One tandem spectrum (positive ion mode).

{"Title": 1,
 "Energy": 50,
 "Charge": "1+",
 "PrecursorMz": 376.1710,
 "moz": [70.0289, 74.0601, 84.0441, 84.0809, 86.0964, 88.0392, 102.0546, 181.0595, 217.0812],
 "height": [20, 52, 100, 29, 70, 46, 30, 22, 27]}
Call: C15H26N3O8+; most likely C15H25N3O8 as [M+H]+. No structure assigned. Likely class: Polypeptides. (p = 0.99). Retention 10.1 min.

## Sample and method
Species: Escherichia coli
Instrument: Thermo Orbitrap Exploris 240
Dose: 4x MIC
Material: culture supernatant
Time: 2 h
Strain: clinical isolate
Study: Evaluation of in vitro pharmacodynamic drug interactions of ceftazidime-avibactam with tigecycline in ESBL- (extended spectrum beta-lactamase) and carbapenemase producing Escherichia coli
